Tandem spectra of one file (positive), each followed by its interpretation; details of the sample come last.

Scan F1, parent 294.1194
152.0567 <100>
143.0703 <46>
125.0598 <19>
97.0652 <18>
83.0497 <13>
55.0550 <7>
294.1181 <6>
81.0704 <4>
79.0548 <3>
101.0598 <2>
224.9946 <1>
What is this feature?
Ion C12H16N5O4+, likely [M+H]+ of C12H15N5O4; structure open. Eluted at 245 s.
Ranked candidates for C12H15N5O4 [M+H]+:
  14% O=C(O)CCCCCC(=O)Nc1nc2[nH]cnc2c(=O)[nH]1 (in silico)
  3% CC(=O)C1CC(n2cnc3c(=O)[nH]c(N)nc32)OC1CO
  83% none of these
Fragment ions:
  294.1181 precursor
  152.0567 C5H6N5O+
  143.0703 C7H11O3+
  125.0598 C7H9O2+
  97.0652 C6H9O+
  83.0497 C5H7O+
  55.0550 C4H7+

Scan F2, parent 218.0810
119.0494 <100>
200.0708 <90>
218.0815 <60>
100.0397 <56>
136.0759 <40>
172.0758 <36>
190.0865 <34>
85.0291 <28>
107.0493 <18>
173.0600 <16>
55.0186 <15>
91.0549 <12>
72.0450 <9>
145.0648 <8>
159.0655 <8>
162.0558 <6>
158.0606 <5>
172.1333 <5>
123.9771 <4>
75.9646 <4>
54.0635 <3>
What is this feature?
Composition C12H12NO3+; not identified further. Eluted at 253 s.
Fragment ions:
  218.0815 precursor
  200.0708 C12H10NO2+
  190.0865 C11H12NO2+
  173.0600 C11H9O2+
  172.0758 C11H10NO+
  162.0558 C9H8NO2+
  158.0606 C10H8NO+
  145.0648 C10H9O+
  136.0759 C8H10NO+
  119.0494 C8H7O+
  107.0493 C7H7O+
  100.0397 C4H6NO2+
  91.0549 C7H7+
  85.0291 C4H5O2+
  72.0450 C3H6NO+
  55.0186 C3H3O+

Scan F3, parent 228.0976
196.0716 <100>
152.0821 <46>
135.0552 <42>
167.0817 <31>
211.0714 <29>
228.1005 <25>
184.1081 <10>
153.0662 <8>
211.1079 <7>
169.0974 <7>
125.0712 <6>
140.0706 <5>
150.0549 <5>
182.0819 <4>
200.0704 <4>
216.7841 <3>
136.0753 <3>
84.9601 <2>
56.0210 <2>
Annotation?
Composition C9H14N3O4+; not identified further. Eluted at 294 s.
Fragment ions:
  228.1005 precursor
  211.0714 C9H11N2O4+
  196.0716 C8H10N3O3+
  184.1081 C8H14N3O2+
  169.0974 C8H13N2O2+
  167.0817 C8H11N2O2+
  153.0662 C7H9N2O2+
  152.0821 C7H10N3O+
  150.0549 C8H8NO2+
  140.0706 C7H10NO2+
  135.0552 C7H7N2O+
  125.0712 C6H9N2O+

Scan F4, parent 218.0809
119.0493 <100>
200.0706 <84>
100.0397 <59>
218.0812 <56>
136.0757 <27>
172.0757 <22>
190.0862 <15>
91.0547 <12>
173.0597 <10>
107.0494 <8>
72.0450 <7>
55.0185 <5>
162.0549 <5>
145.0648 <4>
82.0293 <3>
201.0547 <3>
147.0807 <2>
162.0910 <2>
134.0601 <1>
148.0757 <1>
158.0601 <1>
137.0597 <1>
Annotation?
Composition C12H12NO3+; not identified further. Eluted at 304 s.
Ranked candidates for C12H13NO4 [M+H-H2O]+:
  8% O=C1CCC(=O)N1CC(O)c1ccc(O)cc1 (in silico)
  6% O=C(O)CCC(=O)NC=Cc1ccc(O)cc1 (in silico)
  86% none of these
Fragment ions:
  218.0812 precursor
  200.0706 C12H10NO2+
  190.0862 C11H12NO2+
  173.0597 C11H9O2+
  172.0757 C11H10NO+
  162.0549 C9H8NO2+
  136.0757 C8H10NO+
  119.0493 C8H7O+
  107.0494 C7H7O+
  100.0397 C4H6NO2+
  91.0547 C7H7+
  72.0450 C3H6NO+
  55.0185 C3H3O+

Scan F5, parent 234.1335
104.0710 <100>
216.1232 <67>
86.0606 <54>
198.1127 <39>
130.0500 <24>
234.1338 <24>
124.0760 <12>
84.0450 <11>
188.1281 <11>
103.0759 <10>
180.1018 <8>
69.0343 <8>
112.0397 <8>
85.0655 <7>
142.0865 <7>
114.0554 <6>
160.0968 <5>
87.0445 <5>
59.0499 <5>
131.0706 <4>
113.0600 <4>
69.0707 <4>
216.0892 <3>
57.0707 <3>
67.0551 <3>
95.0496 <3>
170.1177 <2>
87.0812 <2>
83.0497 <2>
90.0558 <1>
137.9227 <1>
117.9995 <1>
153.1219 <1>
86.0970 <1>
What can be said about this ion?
Level 3: C10H19NO5 | [M+H]+ | Hopantenic acid or isomer | CC(C)(CO)C(O)C(=O)NCCCC(=O)O. Eluted at 308 s.
Fragment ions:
  234.1338 precursor
  216.1232 C10H18NO4+
  198.1127 C10H16NO3+
  180.1018 C10H14NO2+
  131.0706 C6H11O3+
  130.0500 C5H8NO3+
  113.0600 C6H9O2+
  112.0397 C5H6NO2+
  104.0710 C4H10NO2+
  103.0759 C5H11O2+
  95.0496 C6H7O+
  87.0445 C4H7O2+
  86.0606 C4H8NO+
  85.0655 C5H9O+
  84.0450 C4H6NO+
  83.0497 C5H7O+
  69.0707 C5H9+
  69.0343 C4H5O+
  67.0551 C5H7+
  59.0499 C3H7O+
  57.0707 C4H9+

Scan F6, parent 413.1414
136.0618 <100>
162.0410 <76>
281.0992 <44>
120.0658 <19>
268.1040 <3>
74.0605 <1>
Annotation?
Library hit: N6-Threonylcarbamoyladenosine; C15H20N6O8; [M+H]+; CC(O)C(NC(=O)Nc1ncnc2c1ncn2C1OC(CO)C(O)C1O)C(=O)O. Eluted at 314 s.
Fragment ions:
  281.0992 C9H17N2O8+
  120.0658 C4H10NO3+ (piece *NC(C(=O)O)C(C)O)
  74.0605 C3H8NO+

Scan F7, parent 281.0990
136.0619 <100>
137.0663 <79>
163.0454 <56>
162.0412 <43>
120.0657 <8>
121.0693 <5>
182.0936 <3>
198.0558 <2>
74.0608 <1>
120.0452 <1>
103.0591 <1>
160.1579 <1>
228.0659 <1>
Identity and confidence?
Ion C10H13N6O4+, likely [M+H]+ of C10H12N6O4; structure open. Eluted at 314 s.
Ranked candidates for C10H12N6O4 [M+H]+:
  35% 3-hydroxy-2-(7H-purin-6-ylcarbamoylamino)butanoic acid, CC(O)C(NC(=O)Nc1ncnc2nc[nH]c12)C(=O)O
  65% none of these
Fragment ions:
  162.0412 C6H4N5O+
  120.0657 C4H10NO3+

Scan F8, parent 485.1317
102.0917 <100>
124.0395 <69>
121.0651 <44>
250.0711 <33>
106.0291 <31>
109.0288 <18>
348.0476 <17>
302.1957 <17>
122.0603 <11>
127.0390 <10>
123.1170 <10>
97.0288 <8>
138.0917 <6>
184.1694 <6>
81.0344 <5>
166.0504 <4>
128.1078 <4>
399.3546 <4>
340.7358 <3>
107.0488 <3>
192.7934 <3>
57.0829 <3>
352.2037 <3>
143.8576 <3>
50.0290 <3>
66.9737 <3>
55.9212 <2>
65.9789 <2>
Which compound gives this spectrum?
Ion C20H26N2O10P+, likely [M+H]+ of C20H25N2O10P; structure open. Eluted at 316 s.
Ranked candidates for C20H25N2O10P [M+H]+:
  18% NCCc1ccc(OC2OC(CO)C(O)C(OP(=O)(O)O)C2OC(=O)c2cccnc2)cc1
  9% NCCc1ccc(OC2OC(COC(=O)c3cccnc3)C(O)C(OP(=O)(O)O)C2O)cc1 (in silico)
  73% none of these
Fragment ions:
  250.0711 C12H12NO5+
  166.0504 C8H8NO3+
  138.0917 C8H12NO+
  127.0390 C6H7O3+
  124.0395 C6H6NO2+
  123.1170 C9H15+
  122.0603 C7H8NO+
  121.0651 C8H9O+
  109.0288 C6H5O2+
  106.0291 C6H4NO+
  102.0917 C5H12NO+
  97.0288 C5H5O2+
  81.0344 C5H5O+

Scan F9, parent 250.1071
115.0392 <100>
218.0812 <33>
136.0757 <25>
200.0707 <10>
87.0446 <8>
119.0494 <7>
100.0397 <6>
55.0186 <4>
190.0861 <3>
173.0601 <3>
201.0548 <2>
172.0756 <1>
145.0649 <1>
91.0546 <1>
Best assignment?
Composition C13H16NO4+; not identified further. Eluted at 323 s.
Ranked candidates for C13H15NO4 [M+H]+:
  11% COC(=O)CCC(=O)NC=Cc1ccc(O)cc1 (in silico)
  89% none of these
Fragment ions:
  218.0812 C12H12NO3+
  200.0707 C12H10NO2+
  136.0757 C8H10NO+
  119.0494 C8H7O+
  115.0392 C5H7O3+
  100.0397 C4H6NO2+
  87.0446 C4H7O2+

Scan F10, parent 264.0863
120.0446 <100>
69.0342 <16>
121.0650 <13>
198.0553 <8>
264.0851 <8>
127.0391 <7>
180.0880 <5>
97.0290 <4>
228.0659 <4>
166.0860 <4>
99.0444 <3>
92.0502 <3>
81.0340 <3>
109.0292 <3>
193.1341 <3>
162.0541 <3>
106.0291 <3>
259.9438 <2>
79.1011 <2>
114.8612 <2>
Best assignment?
Tentative composition C13H14NO5+. Eluted at 327 s.
Fragment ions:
  264.0851 precursor
  198.0553 C12H8NO2+
  127.0391 C6H7O3+
  121.0650 C8H9O+
  120.0446 C7H6NO+
  97.0290 C5H5O2+
  69.0342 C4H5O+

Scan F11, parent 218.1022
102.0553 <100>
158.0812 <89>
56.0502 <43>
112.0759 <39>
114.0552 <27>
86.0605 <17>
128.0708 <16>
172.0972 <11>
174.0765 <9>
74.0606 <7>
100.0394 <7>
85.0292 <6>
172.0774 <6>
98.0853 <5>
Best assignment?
Ion C9H16NO5+, likely [M+H]+ of C9H15NO5; structure open. Class: Carboxylic acids and derivatives. Eluted at 330 s.
Fragment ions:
  174.0765 C7H12NO4+
  172.0972 C8H14NO3+
  158.0812 C7H12NO3+
  128.0708 C6H10NO2+
  114.0552 C5H8NO2+
  112.0759 C6H10NO+
  102.0553 C4H8NO2+
  100.0394 C4H6NO2+
  86.0605 C4H8NO+
  85.0292 C4H5O2+
  74.0606 C3H8NO+
  56.0502 C3H6N+

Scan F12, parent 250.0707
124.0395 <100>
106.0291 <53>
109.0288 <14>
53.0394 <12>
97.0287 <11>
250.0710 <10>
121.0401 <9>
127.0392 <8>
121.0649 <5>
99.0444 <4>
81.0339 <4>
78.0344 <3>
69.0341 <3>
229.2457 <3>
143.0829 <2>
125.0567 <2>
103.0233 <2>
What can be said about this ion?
The ion is best explained as C12H12NO5+. Eluted at 334 s.
Fragment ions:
  250.0710 precursor
  127.0392 C6H7O3+
  124.0395 C6H6NO2+
  121.0649 C8H9O+
  109.0288 C6H5O2+
  106.0291 C6H4NO+
  97.0287 C5H5O2+
  53.0394 C4H5+

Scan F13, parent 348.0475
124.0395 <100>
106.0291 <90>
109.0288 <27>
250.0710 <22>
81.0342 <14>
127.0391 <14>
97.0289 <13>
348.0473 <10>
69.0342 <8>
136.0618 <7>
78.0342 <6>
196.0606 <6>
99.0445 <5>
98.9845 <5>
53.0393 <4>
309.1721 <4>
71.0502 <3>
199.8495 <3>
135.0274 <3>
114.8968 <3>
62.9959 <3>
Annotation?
Composition C12H15NO9P+; not identified further. Eluted at 334 s.
Fragment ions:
  348.0473 precursor
  196.0606 C9H10NO4+
  136.0618 C4H10NO4+
  127.0391 C6H7O3+
  124.0395 C6H6NO2+
  109.0288 C6H5O2+
  106.0291 C6H4NO+
  99.0445 C5H7O2+
  98.9845 H4O4P+
  97.0289 C5H5O2+
  81.0342 C5H5O+
  78.0342 C5H4N+
  69.0342 C4H5O+

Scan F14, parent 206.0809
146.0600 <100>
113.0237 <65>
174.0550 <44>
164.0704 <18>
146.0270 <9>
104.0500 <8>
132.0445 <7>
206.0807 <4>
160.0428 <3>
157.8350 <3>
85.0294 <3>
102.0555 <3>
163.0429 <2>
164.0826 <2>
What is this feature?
Composition C11H12NO3+; not identified further. Eluted at 335 s.
Fragment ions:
  206.0807 precursor
  174.0550 C10H8NO2+
  164.0704 C9H10NO2+
  146.0600 C9H8NO+
  132.0445 C8H6NO+
  113.0237 C5H5O3+
  104.0500 C7H6N+

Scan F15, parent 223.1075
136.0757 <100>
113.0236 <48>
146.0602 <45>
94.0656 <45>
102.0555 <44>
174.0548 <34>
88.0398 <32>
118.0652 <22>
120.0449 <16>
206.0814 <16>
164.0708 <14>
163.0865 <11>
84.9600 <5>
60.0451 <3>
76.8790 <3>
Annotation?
Ion C11H15N2O3+, likely [M+H]+ of C11H14N2O3; structure open. Class: Organooxygen compounds. Eluted at 335 s.
Ranked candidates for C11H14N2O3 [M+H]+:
  22% methyl 2-amino-4-(2-aminophenyl)-4-oxobutanoate, COC(=O)C(N)CC(=O)c1ccccc1N (in silico)
  78% none of these
Fragment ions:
  206.0814 C11H12NO3+
  174.0548 C10H8NO2+
  164.0708 C9H10NO2+
  163.0865 C9H11N2O+
  146.0602 C9H8NO+
  136.0757 C8H10NO+
  120.0449 C7H6NO+
  118.0652 C8H8N+
  113.0236 C5H5O3+
  102.0555 C4H8NO2+
  94.0656 C6H8N+
  88.0398 C3H6NO2+

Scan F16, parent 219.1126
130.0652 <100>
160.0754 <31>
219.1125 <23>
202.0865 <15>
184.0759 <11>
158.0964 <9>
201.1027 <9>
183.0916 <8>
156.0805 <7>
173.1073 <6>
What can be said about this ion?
Ion C12H15N2O2+, likely [M+H]+ of C12H14N2O2; structure open. Eluted at 335 s.
Ranked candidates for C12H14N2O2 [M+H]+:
  12% 2-amino-4-(1H-indol-3-yl)butanoic acid, NC(CCc1c[nH]c2ccccc12)C(=O)O
  88% none of these
Fragment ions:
  219.1125 precursor
  202.0865 C12H12NO2+
  201.1027 C12H13N2O+
  184.0759 C12H10NO+
  183.0916 C12H11N2+
  173.1073 C11H13N2+
  160.0754 C10H10NO+
  158.0964 C11H12N+
  156.0805 C11H10N+
  130.0652 C9H8N+

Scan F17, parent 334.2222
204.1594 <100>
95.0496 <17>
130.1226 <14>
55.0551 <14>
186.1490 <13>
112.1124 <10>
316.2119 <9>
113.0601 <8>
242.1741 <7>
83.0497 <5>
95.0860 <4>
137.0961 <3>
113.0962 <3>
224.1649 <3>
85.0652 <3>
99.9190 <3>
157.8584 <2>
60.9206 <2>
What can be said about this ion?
Ion C16H32NO6+, likely [M+H]+ of C16H31NO6; structure open. Eluted at 350 s.
Fragment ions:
  316.2119 C16H30NO5+
  204.1594 C10H22NO3+
  186.1490 C10H20NO2+
  130.1226 C7H16NO+
  113.0601 C6H9O2+
  112.1124 C7H14N+
  95.0496 C6H7O+
  83.0497 C5H7O+
  55.0551 C4H7+

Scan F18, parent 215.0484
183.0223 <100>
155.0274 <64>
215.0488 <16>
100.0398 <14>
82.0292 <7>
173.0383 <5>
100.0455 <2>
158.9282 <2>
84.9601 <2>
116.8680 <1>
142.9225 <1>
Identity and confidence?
Ion C8H11N2O3S+, likely [M+H]+ of C8H10N2O3S; structure open. Eluted at 352 s.
Ranked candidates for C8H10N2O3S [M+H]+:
  10% methyl 2-(2-methylsulfanyl-6-oxo-1H-pyrimidin-5-yl)acetate, COC(=O)Cc1cnc(SC)[nH]c1=O
  3% methyl 2-(4-methoxypyrimidin-2-yl)sulfanylacetate, COC(=O)CSc1nccc(OC)n1
  87% none of these
Fragment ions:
  215.0488 precursor
  183.0223 C7H7N2O2S+
  173.0383 C6H9N2O2S+
  155.0274 C6H7N2OS+
  100.0398 C4H6NO2+
  82.0292 C4H4NO+

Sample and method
Organism: Caenorhabditis elegans
MS platform: Q Exactive HF
Sample metadata: material: worm body (endo-metabolome); genotype: wild type (N2); method: MS2 acquisition: inc1
Project: Modular metabolite assembly in C. elegans depends on carboxylesterases and formation of lysosome-related organelles
Accession: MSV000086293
